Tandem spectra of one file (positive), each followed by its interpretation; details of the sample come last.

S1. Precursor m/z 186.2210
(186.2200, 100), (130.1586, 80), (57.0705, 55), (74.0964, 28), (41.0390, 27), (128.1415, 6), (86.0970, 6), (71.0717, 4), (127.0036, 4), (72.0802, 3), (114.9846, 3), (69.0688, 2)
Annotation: Ion formula C12H28N+; adduct and structure open. Class: Organonitrogen compounds.
Annotated peaks: 41.0390 = C3H5+; 57.0705 = C4H9+; 74.0964 = C4H12N+; 86.0970 = C5H12N+; 130.1586 = C8H20N+; 186.2200 = C12H28N+ precursor

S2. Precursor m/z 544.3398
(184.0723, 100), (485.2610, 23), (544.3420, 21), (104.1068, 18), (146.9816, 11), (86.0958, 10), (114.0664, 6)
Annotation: Ion formula C26H52NNaO7P+; adduct and structure open. Class: Glycerophospholipids.
Annotated peaks: 86.0958 = C5H12N+; 104.1068 = C5H14NO+; 146.9816 = C2H5NaO4P+; 485.2610 = C23H43NaO7P+; 544.3420 = C26H52NNaO7P+ precursor

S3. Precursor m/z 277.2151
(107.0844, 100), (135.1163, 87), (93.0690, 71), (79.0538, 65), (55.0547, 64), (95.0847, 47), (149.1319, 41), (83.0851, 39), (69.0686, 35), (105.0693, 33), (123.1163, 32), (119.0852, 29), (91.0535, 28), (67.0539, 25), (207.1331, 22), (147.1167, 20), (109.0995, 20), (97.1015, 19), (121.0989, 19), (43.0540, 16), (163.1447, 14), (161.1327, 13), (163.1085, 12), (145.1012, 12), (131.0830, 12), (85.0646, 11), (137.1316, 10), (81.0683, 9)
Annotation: Ion formula C18H29O2+; adduct and structure open. Class: Fatty Acyls.
Annotated peaks: 43.0540 = C3H7+; 55.0547 = C4H7+; 67.0539 = C5H7+; 69.0686 = C5H9+; 79.0538 = C6H7+; 83.0851 = C6H11+; 85.0646 = C5H9O+; 91.0535 = C7H7+; 93.0690 = C7H9+; 95.0847 = C7H11+; 97.1015 = C7H13+; 105.0693 = C8H9+; 107.0844 = C8H11+; 119.0852 = C9H11+; 123.1163 = C9H15+; 135.1163 = C10H15+; 137.1316 = C10H17+; 145.1012 = C11H13+; 147.1167 = C11H15+; 149.1319 = C11H17+; 161.1327 = C12H17+

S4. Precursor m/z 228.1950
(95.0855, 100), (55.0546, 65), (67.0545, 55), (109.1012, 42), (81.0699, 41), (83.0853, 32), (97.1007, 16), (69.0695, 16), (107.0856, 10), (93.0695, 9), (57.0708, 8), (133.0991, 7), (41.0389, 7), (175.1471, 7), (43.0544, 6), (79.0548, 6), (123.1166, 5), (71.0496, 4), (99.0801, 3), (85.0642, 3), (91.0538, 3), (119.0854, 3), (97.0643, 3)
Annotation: Ion formula C13H26NO2+; adduct and structure open.
Annotated peaks: 41.0389 = C3H5+; 43.0544 = C3H7+; 55.0546 = C4H7+; 57.0708 = C4H9+; 67.0545 = C5H7+; 69.0695 = C5H9+; 79.0548 = C6H7+; 81.0699 = C6H9+; 83.0853 = C6H11+; 93.0695 = C7H9+; 95.0855 = C7H11+; 97.1007 = C7H13+; 107.0856 = C8H11+; 109.1012 = C8H13+; 123.1166 = C9H15+; 175.1471 = C13H19+

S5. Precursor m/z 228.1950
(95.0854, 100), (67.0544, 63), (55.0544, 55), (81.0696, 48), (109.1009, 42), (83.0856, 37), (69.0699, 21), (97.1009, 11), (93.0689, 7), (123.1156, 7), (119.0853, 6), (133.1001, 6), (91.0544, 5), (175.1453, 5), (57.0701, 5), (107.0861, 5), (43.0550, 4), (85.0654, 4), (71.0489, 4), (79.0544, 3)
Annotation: Ion formula C13H26NO2+; adduct and structure open.
Annotated peaks: 43.0550 = C3H7+; 55.0544 = C4H7+; 57.0701 = C4H9+; 67.0544 = C5H7+; 69.0699 = C5H9+; 81.0696 = C6H9+; 83.0856 = C6H11+; 91.0544 = C7H7+; 93.0689 = C7H9+; 95.0854 = C7H11+; 97.1009 = C7H13+; 107.0861 = C8H11+; 109.1009 = C8H13+; 119.0853 = C9H11+; 123.1156 = C9H15+; 133.1001 = C10H13+

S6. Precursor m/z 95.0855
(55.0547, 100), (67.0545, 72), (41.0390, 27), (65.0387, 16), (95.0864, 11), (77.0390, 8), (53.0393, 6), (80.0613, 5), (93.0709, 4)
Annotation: Ion formula C7H11+; adduct and structure open.
Annotated peaks: 41.0390 = C3H5+; 53.0393 = C4H5+; 55.0547 = C4H7+; 65.0387 = C5H5+; 67.0545 = C5H7+; 95.0864 = C7H11+ precursor

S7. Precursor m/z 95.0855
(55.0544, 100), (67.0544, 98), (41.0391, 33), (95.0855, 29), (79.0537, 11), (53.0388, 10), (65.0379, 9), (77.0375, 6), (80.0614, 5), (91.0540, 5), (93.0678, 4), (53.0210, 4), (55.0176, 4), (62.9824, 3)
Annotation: Ion formula C7H11+; adduct and structure open. Co-elutes with S4, which gives this ion as a fragment: possibly formed in the source.
Annotated peaks: 41.0391 = C3H5+; 53.0388 = C4H5+; 55.0544 = C4H7+; 65.0379 = C5H5+; 67.0544 = C5H7+; 79.0537 = C6H7+; 95.0855 = C7H11+ precursor

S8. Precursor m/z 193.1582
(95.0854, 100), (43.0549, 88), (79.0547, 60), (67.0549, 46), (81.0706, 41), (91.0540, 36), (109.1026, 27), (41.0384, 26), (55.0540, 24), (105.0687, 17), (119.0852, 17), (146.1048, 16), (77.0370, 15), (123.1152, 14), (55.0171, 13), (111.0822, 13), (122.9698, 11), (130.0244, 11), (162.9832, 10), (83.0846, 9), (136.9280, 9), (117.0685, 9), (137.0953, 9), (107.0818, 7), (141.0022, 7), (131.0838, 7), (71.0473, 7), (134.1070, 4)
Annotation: Likely formula C13H20O ([M+H]+, ion C13H21O+).
Ranked candidates for C13H20O [M+H]+: 0.16 Damascone, CC=CC(=O)C1=C(C)CCCC1(C)C; 0.04 2-methyl-3-(2,6,6-trimethylcyclohex-2-en-1-yl)prop-2-enal, CC(C=O)=CC1C(C)=CCCC1(C)C; 0.04 CC1(C)CCCC2=CCC(C=O)CC21; 0.76 something else
Annotated peaks: 41.0384 = C3H5+; 43.0549 = C3H7+; 55.0171 = C3H3O+; 55.0540 = C4H7+; 67.0549 = C5H7+; 79.0547 = C6H7+; 81.0706 = C6H9+; 83.0846 = C6H11+; 91.0540 = C7H7+; 95.0854 = C7H11+; 105.0687 = C8H9+; 119.0852 = C9H11+; 137.0953 = C9H13O+

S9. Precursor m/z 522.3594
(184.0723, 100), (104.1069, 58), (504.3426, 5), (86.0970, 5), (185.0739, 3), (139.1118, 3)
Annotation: Ion formula C26H53NO7P+; adduct and structure open. Class: Glycerophospholipids.
Annotated peaks: 86.0970 = C5H12N+; 104.1069 = C5H14NO+; 184.0723 = C5H15NO4P+; 504.3426 = C26H51NO6P+

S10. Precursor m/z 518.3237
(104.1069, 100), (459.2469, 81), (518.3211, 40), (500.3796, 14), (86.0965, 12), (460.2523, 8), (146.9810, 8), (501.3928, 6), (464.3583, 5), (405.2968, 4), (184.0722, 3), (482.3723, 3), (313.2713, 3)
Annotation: C24H50NO7P, [M+Na]+: LPC 16:0 or an isomer (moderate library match). (lysophosphatidylcholine). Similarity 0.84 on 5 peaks.
Annotated peaks: 86.0965 = C5H12N+; 104.1069 = C5H14NO+; 146.9810 = C2H5NaO4P+; 313.2713 = C19H37O3+; 459.2469 = C21H41NaO7P+; 518.3211 = C24H50NNaO7P+ precursor

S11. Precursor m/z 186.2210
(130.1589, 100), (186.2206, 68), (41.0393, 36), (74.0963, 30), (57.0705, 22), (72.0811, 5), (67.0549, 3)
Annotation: Ion formula C12H28N+; adduct and structure open. Class: Organonitrogen compounds.
Annotated peaks: 41.0393 = C3H5+; 57.0705 = C4H9+; 72.0811 = C4H10N+; 74.0963 = C4H12N+; 130.1589 = C8H20N+; 186.2206 = C12H28N+ precursor

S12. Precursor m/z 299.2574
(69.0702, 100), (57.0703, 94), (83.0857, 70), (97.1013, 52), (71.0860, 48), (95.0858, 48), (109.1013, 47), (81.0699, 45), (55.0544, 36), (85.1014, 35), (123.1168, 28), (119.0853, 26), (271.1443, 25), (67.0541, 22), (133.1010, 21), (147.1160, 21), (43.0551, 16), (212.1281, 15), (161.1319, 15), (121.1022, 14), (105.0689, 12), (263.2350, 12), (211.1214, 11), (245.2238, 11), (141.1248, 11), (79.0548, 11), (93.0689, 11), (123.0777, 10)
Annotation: Ion formula C18H35O3+; adduct and structure open. Class: Fatty Acyls.
Annotated peaks: 43.0551 = C3H7+; 55.0544 = C4H7+; 57.0703 = C4H9+; 67.0541 = C5H7+; 69.0702 = C5H9+; 71.0860 = C5H11+; 79.0548 = C6H7+; 81.0699 = C6H9+; 83.0857 = C6H11+; 85.1014 = C6H13+; 93.0689 = C7H9+; 95.0858 = C7H11+; 97.1013 = C7H13+; 105.0689 = C8H9+; 109.1013 = C8H13+; 119.0853 = C9H11+; 121.1022 = C9H13+; 123.1168 = C9H15+; 133.1010 = C10H13+; 147.1160 = C11H15+; 161.1319 = C12H17+; 263.2350 = C18H31O+

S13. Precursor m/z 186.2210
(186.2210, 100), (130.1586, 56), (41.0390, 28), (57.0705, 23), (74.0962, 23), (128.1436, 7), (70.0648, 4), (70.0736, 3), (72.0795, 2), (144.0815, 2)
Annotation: Ion formula C12H28N+; adduct and structure open. Class: Organonitrogen compounds.
Annotated peaks: 41.0390 = C3H5+; 57.0705 = C4H9+; 72.0795 = C4H10N+; 74.0962 = C4H12N+; 128.1436 = C8H18N+; 130.1586 = C8H20N+; 186.2210 = C12H28N+ precursor

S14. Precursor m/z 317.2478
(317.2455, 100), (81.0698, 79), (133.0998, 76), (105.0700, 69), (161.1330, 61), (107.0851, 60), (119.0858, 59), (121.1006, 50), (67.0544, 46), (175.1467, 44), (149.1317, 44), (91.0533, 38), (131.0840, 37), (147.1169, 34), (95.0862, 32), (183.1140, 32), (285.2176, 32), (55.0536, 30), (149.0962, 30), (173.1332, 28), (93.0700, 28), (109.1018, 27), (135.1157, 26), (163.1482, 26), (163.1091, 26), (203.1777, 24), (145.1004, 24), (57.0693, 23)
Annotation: Ion formula C21H33O2+; adduct and structure open.
Annotated peaks: 55.0536 = C4H7+; 57.0693 = C4H9+; 67.0544 = C5H7+; 81.0698 = C6H9+; 91.0533 = C7H7+; 93.0700 = C7H9+; 95.0862 = C7H11+; 105.0700 = C8H9+; 107.0851 = C8H11+; 109.1018 = C8H13+; 119.0858 = C9H11+; 121.1006 = C9H13+; 131.0840 = C10H11+; 133.0998 = C10H13+; 135.1157 = C10H15+; 145.1004 = C11H13+; 147.1169 = C11H15+; 149.0962 = C10H13O+; 149.1317 = C11H17+; 161.1330 = C12H17+; 163.1482 = C12H19+; 173.1332 = C13H17+; 175.1467 = C13H19+; 203.1777 = C15H23+; 317.2455 = C21H33O2+ precursor

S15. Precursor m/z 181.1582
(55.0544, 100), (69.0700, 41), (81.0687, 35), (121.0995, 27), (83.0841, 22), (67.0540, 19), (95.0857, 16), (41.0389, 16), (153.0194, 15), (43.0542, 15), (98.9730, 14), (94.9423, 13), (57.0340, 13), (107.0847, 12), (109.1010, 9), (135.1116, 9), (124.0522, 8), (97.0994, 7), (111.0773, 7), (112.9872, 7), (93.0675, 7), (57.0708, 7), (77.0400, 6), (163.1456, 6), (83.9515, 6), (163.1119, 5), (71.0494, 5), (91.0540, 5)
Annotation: Ion formula C12H21O+; adduct and structure open.
Annotated peaks: 41.0389 = C3H5+; 43.0542 = C3H7+; 55.0544 = C4H7+; 57.0340 = C3H5O+; 57.0708 = C4H9+; 67.0540 = C5H7+; 69.0700 = C5H9+; 71.0494 = C4H7O+; 81.0687 = C6H9+; 83.0841 = C6H11+; 91.0540 = C7H7+; 95.0857 = C7H11+; 107.0847 = C8H11+; 109.1010 = C8H13+

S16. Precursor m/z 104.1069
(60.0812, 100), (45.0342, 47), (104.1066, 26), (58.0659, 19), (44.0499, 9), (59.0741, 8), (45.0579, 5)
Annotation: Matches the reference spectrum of Choline. Formula C5H14NO, ion [M]+, structure C[N+](C)(C)CCO. Belongs to Organic nitrogen compounds / Organonitrogen compounds. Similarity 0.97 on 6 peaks.
Annotated peaks: 44.0499 = C2H6N+; 45.0342 = C2H5O+; 58.0659 = C3H8N+ dimethyliminium; 60.0812 = C3H10N+ protonated trimethylamine; 104.1066 = C5H14NO+ precursor

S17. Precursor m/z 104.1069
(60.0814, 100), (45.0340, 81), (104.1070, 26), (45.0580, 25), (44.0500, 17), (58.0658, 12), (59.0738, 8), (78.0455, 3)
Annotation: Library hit: Choline; C5H14NO; [M]+; C[N+](C)(C)CCO. Class: Organic nitrogen compounds / Organonitrogen compounds. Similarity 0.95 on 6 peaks.
Annotated peaks: 44.0500 = C2H6N+; 45.0340 = C2H5O+; 58.0658 = C3H8N+ dimethyliminium; 60.0814 = C3H10N+ protonated trimethylamine; 104.1070 = C5H14NO+ precursor

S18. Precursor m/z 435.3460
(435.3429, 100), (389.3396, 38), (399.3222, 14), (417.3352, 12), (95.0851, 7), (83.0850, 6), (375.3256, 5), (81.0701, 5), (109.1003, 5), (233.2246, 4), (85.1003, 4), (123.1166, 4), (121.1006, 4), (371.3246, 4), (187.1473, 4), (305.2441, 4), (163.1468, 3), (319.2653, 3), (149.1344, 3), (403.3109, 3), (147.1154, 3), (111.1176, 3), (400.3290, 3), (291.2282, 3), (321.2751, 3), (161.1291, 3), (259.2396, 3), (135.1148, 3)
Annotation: Ion formula C27H47O4+; adduct and structure open.
Annotated peaks: 81.0701 = C6H9+; 83.0850 = C6H11+; 85.1003 = C6H13+; 95.0851 = C7H11+; 109.1003 = C8H13+; 111.1176 = C8H15+; 121.1006 = C9H13+; 123.1166 = C9H15+; 147.1154 = C11H15+; 163.1468 = C12H19+; 187.1473 = C14H19+; 233.2246 = C17H29+; 259.2396 = C19H31+; 375.3256 = C25H43O2+; 389.3396 = C26H45O2+; 399.3222 = C27H43O2+; 417.3352 = C27H45O3+; 435.3429 = C27H47O4+ precursor

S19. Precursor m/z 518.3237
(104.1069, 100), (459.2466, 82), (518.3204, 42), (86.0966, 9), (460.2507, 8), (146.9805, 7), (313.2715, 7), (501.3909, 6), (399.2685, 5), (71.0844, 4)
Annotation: C24H50NO7P, seen as [M+Na]+: LPC 16:0. Belongs to lysophosphatidylcholine. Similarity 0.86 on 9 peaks.
Annotated peaks: 71.0844 = C5H11+; 86.0966 = C5H12N+; 104.1069 = C5H14NO+; 146.9805 = C2H5NaO4P+; 313.2715 = C19H37O3+; 459.2466 = C21H41NaO7P+; 518.3204 = C24H50NNaO7P+ precursor

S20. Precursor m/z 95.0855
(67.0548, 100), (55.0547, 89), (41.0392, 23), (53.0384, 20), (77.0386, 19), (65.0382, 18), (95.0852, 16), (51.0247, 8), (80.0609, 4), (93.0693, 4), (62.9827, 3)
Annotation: Ion formula C7H11+; adduct and structure open.
Annotated peaks: 41.0392 = C3H5+; 53.0384 = C4H5+; 55.0547 = C4H7+; 65.0382 = C5H5+; 67.0548 = C5H7+; 95.0852 = C7H11+ precursor

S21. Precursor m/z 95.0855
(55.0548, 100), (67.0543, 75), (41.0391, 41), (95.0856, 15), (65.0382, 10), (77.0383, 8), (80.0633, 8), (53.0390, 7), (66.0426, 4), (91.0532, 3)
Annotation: Ion formula C7H11+; adduct and structure open.
Annotated peaks: 41.0391 = C3H5+; 53.0390 = C4H5+; 55.0548 = C4H7+; 65.0382 = C5H5+; 67.0543 = C5H7+; 95.0856 = C7H11+ precursor

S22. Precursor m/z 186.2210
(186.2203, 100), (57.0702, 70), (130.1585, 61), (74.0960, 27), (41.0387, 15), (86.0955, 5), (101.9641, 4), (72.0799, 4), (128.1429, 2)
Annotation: Level 2: Tributylamine | C12H27N | [M+H]+ | CCCCN(CCCC)CCCC. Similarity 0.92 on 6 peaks.
Annotated peaks: 57.0702 = C4H9+; 72.0799 = C4H10N+; 74.0960 = C4H12N+; 86.0955 = C5H12N+; 128.1429 = C8H18N+; 130.1585 = C8H20N+; 186.2203 = C12H28N+ precursor

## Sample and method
Source: Homo sapiens
Mass spectrometer: 6545 Q-TOF LC/MS
Study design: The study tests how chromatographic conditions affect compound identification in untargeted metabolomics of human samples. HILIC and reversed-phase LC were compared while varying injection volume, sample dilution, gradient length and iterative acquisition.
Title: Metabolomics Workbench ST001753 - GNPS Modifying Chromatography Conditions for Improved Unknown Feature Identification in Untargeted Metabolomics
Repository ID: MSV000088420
